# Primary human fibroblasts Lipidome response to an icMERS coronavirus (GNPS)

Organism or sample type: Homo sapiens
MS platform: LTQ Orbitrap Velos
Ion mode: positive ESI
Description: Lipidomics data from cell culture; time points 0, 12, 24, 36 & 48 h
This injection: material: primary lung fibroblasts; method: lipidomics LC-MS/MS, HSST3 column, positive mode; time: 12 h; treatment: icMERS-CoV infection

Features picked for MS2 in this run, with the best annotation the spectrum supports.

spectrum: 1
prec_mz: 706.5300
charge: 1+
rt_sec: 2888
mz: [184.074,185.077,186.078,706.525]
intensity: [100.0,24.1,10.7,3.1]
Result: Likely formula C38H76NO8P ([M+H]+, ion C38H77NO8P+). Estimated probability 0.97.
Assigned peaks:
  184.074 = C5H15NO4P+

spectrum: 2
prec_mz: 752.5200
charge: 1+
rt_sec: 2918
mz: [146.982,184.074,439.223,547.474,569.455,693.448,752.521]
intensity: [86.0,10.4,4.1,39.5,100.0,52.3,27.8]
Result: Likely formula C40H76NO8P ([M+Na]+, ion C40H76NNaO8P+). Estimated probability 0.99.
Assigned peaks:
  752.521 = precursor
  693.448 = C37H67NaO8P+ loss of C3H9N
  439.223 = C21H37NaO6P+
  146.982 = C2H5NaO4P+

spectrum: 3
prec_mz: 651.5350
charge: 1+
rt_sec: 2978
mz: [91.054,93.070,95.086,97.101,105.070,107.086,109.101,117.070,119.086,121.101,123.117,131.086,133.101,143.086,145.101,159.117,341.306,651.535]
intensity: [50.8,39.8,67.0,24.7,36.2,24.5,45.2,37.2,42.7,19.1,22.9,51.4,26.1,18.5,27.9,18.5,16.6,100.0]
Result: Likely formula C43H72O5 ([M+H-H2O]+, ion C43H71O4+). Class: Glycerolipids. Estimated probability 0.95.
Assigned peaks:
  651.535 = precursor
  341.306 = C21H41O3+
  159.117 = C12H15+
  145.101 = C11H13+
  143.086 = C11H11+
  133.101 = C10H13+
  131.086 = C10H11+
  123.117 = C9H15+
  121.101 = C9H13+
  119.086 = C9H11+
  117.070 = C9H9+
  109.101 = C8H13+
  107.086 = C8H11+
  105.070 = C8H9+
  97.101 = C7H13+
  95.086 = C7H11+
  93.070 = C7H9+
  91.054 = C7H7+

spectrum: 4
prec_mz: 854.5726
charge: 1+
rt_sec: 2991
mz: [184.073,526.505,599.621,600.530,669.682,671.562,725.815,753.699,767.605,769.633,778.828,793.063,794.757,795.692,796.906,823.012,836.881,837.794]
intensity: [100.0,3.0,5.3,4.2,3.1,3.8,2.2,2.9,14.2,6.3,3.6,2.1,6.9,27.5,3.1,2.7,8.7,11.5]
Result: Lipid: PC 42:10 (C50H80NO8P, [M+H]+).
Assigned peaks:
  184.073 = C5H15NO4P+

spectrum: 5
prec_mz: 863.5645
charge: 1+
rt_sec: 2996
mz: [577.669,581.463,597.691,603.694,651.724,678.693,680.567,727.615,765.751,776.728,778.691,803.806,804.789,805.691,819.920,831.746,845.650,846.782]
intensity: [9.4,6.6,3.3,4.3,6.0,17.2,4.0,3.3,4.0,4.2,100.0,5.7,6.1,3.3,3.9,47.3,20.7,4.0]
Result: Not annotated.

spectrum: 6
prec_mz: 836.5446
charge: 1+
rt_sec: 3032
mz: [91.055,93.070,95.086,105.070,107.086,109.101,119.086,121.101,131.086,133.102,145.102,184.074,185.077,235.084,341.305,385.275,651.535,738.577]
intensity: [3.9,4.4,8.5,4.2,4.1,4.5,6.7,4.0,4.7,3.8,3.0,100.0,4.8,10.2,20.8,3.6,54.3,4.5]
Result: Level 3: PS 40:6 | C46H78NO10P | [M+H]+.
Assigned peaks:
  341.305 = C21H41O3+
  131.086 = C10H11+
  119.086 = C9H11+
  109.101 = C8H13+
  107.086 = C8H11+
  105.070 = C8H9+
  95.086 = C7H11+
  93.070 = C7H9+

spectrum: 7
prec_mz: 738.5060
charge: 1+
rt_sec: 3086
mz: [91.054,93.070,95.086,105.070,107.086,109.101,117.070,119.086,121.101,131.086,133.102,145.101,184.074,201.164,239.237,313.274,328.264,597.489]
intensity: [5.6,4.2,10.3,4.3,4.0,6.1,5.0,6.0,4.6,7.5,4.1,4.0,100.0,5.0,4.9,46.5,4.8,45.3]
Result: Ion formula C41H73NO8P+; adduct and structure open. Class: Glycerophospholipids. Estimated probability 1.00.
Assigned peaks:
  597.489 = C39H65O4+
  328.264 = C22H34NO+
  313.274 = C19H37O3+
  239.237 = C16H31O+
  201.164 = C15H21+
  184.074 = C5H15NO4P+
  145.101 = C11H13+
  133.102 = C10H13+
  131.086 = C10H11+
  121.101 = C9H13+
  119.086 = C9H11+
  117.070 = C9H9+
  109.101 = C8H13+
  105.070 = C8H9+
  95.086 = C7H11+
  93.070 = C7H9+
  91.054 = C7H7+

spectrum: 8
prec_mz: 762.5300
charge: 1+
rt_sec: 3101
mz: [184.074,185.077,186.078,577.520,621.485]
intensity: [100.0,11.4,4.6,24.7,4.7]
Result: Likely formula C40H76NO10P ([M+H]+, ion C40H77NO10P+). Estimated probability 0.99.
Assigned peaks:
  621.485 = C34H70O7P+
  577.520 = C37H69O4+
  184.074 = C5H15NO4P+
